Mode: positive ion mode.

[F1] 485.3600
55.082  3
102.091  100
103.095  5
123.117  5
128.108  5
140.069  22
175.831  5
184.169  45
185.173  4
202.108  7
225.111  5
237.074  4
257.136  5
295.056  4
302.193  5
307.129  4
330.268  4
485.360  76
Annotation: Likely formula C26H48N2O6 ([M+H]+, ion C26H49N2O6+). Confidence 0.94. Elutes at 1.1 min.
Peak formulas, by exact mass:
485.360 C26H49N2O6+ (precursor)
237.074 C12H13O5+
202.108 C9H16NO4+
184.169 C11H22NO+
128.108 C7H14NO+
123.117 C9H15+
102.091 C5H12NO+
Candidates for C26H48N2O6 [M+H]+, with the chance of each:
CC1(C)CC(OC(=O)CCC(=O)OC2CC(C)(C)N(CCO)C(C)(C)C2)CC(C)(C)N1CCO, p=0.49
CCON1C(C)(C)CC(OC(=O)CCC(=O)OC2CC(C)(C)N(OCC)C(C)(C)C2)CC1(C)C, p=0.05
other, p=0.46

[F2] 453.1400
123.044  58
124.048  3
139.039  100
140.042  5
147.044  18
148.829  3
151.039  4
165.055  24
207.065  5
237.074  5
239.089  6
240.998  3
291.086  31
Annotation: Likely formula C21H24O11 ([M+H]+, ion C21H25O11+). Confidence 0.98. Elutes at 0.7 min.
Peak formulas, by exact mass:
291.086 C15H15O6+ (C6H10O5 lost)
207.065 C11H11O4+
165.055 C9H9O3+
151.039 C8H7O3+
147.044 C9H7O2+
139.039 C7H7O3+
123.044 C7H7O2+
Candidates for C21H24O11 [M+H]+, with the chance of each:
Catechin 7-O-glucopyranoside, OCC1OC(Oc2cc(O)c3c(c2)OC(c2ccc(O)c(O)c2)C(O)C3)C(O)C(O)C1O, p=0.50
Catechin-5-O-glucoside, OCC1OC(Oc2cc(O)cc3c2CC(O)C(c2ccc(O)c(O)c2)O3)C(O)C(O)C1O, p=0.17
Catechin 4'-O-glucopyranoside, OCC1OC(Oc2ccc(C3Oc4cc(O)cc(O)c4CC3O)cc2O)C(O)C(O)C1O, p=0.07
Catechin 3'-glucoside, OCC1OC(Oc2cc(C3Oc4cc(O)cc(O)c4CC3O)ccc2O)C(O)C(O)C1O, p=0.05
other, p=0.21

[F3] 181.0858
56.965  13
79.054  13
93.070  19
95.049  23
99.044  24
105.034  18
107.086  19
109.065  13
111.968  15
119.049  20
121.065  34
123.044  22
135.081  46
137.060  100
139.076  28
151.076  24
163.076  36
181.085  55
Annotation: Composition C10H13O3+; not identified further. Confidence 1.00. Elutes at 0.7 min.
Peak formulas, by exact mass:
181.085 C10H13O3+ (precursor)
163.076 C10H11O2+ (H2O lost)
151.076 C9H11O2+ (CH2O lost)
139.076 C8H11O2+ (C2H2O lost)
137.060 C8H9O2+ (C2H4O lost)
135.081 C9H11O+ (CH2O2 lost)
123.044 C7H7O2+ (C3H6O lost)
121.065 C8H9O+ (C2H4O2 lost)
119.049 C8H7O+ (C2H6O2 lost)
109.065 C7H9O+ (C3H4O2 lost)
107.086 C8H11+ (C2H2O3 lost)
105.034 C7H5O+ (C3H8O2 lost)
99.044 C5H7O2+ (C5H6O lost)
95.049 C6H7O+ (C4H6O2 lost)
93.070 C7H9+ (C3H4O3 lost)
79.054 C6H7+ (C4H6O3 lost)

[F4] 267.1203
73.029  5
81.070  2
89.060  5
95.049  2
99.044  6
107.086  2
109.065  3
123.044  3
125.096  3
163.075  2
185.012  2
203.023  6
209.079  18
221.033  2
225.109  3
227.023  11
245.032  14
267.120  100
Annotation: Likely formula C12H20O5 ([M+Na]+, ion C12H20NaO5+). Confidence 0.92. Elutes at 0.9 min.
Peak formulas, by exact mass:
267.120 C12H20NaO5+ (precursor)
225.109 C10H18NaO4+ (C2H2O lost)
209.079 C9H14NaO4+ (C3H6O lost)
163.075 C10H11O2+ (C2H9NaO3 lost)
123.044 C7H7O2+ (C5H13NaO3 lost)
109.065 C7H9O+ (C5H11NaO4 lost)
107.086 C8H11+ (C4H9NaO5 lost)
99.044 C5H7O2+ (C7H13NaO3 lost)
95.049 C6H7O+ (C6H13NaO4 lost)
89.060 C4H9O2+ (C8H11NaO3 lost)
81.070 C6H9+ (C6H11NaO5 lost)
73.029 C3H5O2+ (C9H15NaO3 lost)

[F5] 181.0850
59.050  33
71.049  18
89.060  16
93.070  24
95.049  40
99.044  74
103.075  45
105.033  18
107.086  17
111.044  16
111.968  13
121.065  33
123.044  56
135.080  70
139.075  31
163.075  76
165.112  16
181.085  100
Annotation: Composition C10H13O3+; not identified further. Confidence 0.92. Elutes at 0.9 min.
Peak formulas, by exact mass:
181.085 C10H13O3+ (precursor)
163.075 C10H11O2+ (H2O lost)
139.075 C8H11O2+ (C2H2O lost)
135.080 C9H11O+ (CH2O2 lost)
123.044 C7H7O2+ (C3H6O lost)
121.065 C8H9O+ (C2H4O2 lost)
111.044 C6H7O2+ (C4H6O lost)
107.086 C8H11+ (C2H2O3 lost)
105.033 C7H5O+ (C3H8O2 lost)
99.044 C5H7O2+ (C5H6O lost)
95.049 C6H7O+ (C4H6O2 lost)
93.070 C7H9+ (C3H4O3 lost)
89.060 C4H9O2+ (C6H4O lost)
71.049 C4H7O+ (C6H6O2 lost)
59.050 C3H7O+ (C7H6O2 lost)

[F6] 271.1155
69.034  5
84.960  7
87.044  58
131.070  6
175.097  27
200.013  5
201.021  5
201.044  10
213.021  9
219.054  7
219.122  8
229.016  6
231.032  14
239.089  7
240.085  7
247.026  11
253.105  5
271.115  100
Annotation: Likely formula C11H20O6 ([M+Na]+, ion C11H20NaO6+). Confidence 0.90. Elutes at 0.7 min.
Peak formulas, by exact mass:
271.115 C11H20NaO6+ (precursor)
253.105 C11H18NaO5+ (H2O lost)
239.089 C10H16NaO5+ (CH4O lost)
219.122 C10H19O5+ (CHNaO lost)
175.097 C8H15O4+ (C3H5NaO2 lost)
131.070 C6H11O3+ (C5H9NaO3 lost)
87.044 C4H7O2+ (C7H13NaO4 lost)
69.034 C4H5O+

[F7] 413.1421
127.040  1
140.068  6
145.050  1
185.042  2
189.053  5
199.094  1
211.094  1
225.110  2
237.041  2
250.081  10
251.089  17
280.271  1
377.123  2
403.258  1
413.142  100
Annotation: Likely formula C17H26O10 ([M+Na]+, ion C17H26NaO10+). Confidence 0.95. Elutes at 0.8 min.
Peak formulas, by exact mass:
413.142 C17H26NaO10+ (precursor)
251.089 C11H16NaO5+ (C6H10O5 lost)
250.081 C11H15NaO5+•
225.110 C10H18NaO4+ (C7H8O6 lost)
211.094 C9H16NaO4+
199.094 C8H16NaO4+
189.053 C9H10NaO3+
185.042 C6H10NaO5+
145.050 C6H9O4+
127.040 C6H7O3+
Candidates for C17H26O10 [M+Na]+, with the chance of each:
COc1cc(CC(O)CO)cc(OC)c1OC1OC(CO)C(O)C(O)C1O, p=0.48
other, p=0.52

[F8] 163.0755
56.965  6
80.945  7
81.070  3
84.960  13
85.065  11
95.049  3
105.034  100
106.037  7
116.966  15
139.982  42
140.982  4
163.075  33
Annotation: Composition C10H11O2+; not identified further. Confidence 1.00. Elutes at 0.6 min.
Peak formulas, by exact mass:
163.075 C10H11O2+ (precursor)
105.034 C7H5O+ (C3H6O lost)
Candidates, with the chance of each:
Benzoylacetone, CC(=O)CC(=O)c1ccccc1 as [M+H]+, p=0.30
2-hydroxypropyl benzoate, CC(O)COC(=O)c1ccccc1 as [M+H-H2O]+, p=0.04
other, p=0.66

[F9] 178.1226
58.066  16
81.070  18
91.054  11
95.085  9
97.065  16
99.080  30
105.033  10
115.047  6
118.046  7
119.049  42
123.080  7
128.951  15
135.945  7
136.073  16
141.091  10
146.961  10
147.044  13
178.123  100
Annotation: Likely formula C11H15NO ([M+H]+, ion C11H16NO+). Confidence 0.93. Elutes at 1.1 min.
Peak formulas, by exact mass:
178.123 C11H16NO+ (precursor)
119.049 C8H7O+ (C3H9N lost)
105.033 C7H5O+ (C4H11N lost)
99.080 C6H11O+ (C5H5N lost)
97.065 C6H9O+ (C5H7N lost)
95.085 C7H11+ (C4H5NO lost)
91.054 C7H7+ (C4H9NO lost)
81.070 C6H9+ (C5H7NO lost)
58.066 C3H8N+ (C8H8O lost)

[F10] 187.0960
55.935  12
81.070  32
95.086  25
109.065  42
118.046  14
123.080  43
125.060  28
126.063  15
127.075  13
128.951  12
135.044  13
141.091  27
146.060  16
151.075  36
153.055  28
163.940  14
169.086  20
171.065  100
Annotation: Composition C9H15O4+; not identified further. Possibly formed in the source. Confidence 1.00. Elutes at 1.1 min.
Peak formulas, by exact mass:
171.065 C8H11O4+ (CH4 lost)
169.086 C9H13O3+ (H2O lost)
153.055 C8H9O3+ (CH6O lost)
151.075 C9H11O2+ (2 H2O lost)
141.091 C8H13O2+ (CH2O2 lost)
135.044 C8H7O2+ (CH8O2 lost)
127.075 C7H11O2+ (C2H4O2 lost)
125.060 C7H9O2+ (C2H6O2 lost)
109.065 C7H9O+ (C2H6O3 lost)
95.086 C7H11+ (C2H4O4 lost)
81.070 C6H9+ (C3H6O4 lost)

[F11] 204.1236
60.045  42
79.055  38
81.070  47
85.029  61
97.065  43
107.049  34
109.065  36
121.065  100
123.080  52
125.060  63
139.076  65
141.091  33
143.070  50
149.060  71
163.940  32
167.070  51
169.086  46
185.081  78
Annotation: Composition C9H18NO4+; not identified further. Confidence 0.94. Elutes at 0.7 min.
Peak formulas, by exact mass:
169.086 C9H13O3+ (H2O + NH3 lost)
143.070 C7H11O3+ (C2H7NO lost)
141.091 C8H13O2+ (CH5NO2 lost)
139.076 C8H11O2+ (CH7NO2 lost)
125.060 C7H9O2+ (C2H9NO2 lost)
121.065 C8H9O+ (CH9NO3 lost)
109.065 C7H9O+ (C2H9NO3 lost)
107.049 C7H7O+ (C2H11NO3 lost)
97.065 C6H9O+ (C3H9NO3 lost)
85.029 C4H5O2+ (C5H13NO2 lost)
81.070 C6H9+ (C3H9NO4 lost)
79.055 C6H7+ (C3H11NO4 lost)

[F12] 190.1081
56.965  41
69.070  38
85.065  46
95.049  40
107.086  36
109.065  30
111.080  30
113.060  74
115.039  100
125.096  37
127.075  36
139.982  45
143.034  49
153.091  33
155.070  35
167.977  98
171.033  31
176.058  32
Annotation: Likely formula C8H12O4 ([M+NH4]+, ion C8H16NO4+). Confidence 0.91. Elutes at 0.9 min.
Peak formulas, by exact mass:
155.070 C8H11O3+ (H2O + NH3 lost)
127.075 C7H11O2+ (CH5NO2 lost)
115.039 C5H7O3+ (C3H9NO lost)
113.060 C6H9O2+ (C2H7NO2 lost)
111.080 C7H11O+ (CH5NO3 lost)
109.065 C7H9O+ (CH7NO3 lost)
95.049 C6H7O+ (C2H9NO3 lost)
85.065 C5H9O+ (C3H7NO3 lost)
69.070 C5H9+ (C3H7NO4 lost)

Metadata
Sample origin: Homo sapiens
MS platform: Q Exactive
Run details: method: C18 reverse phase, positive ESI, Q Exactive; extract: ethanol-water (9:1); material: arm skin swab; time: day 2
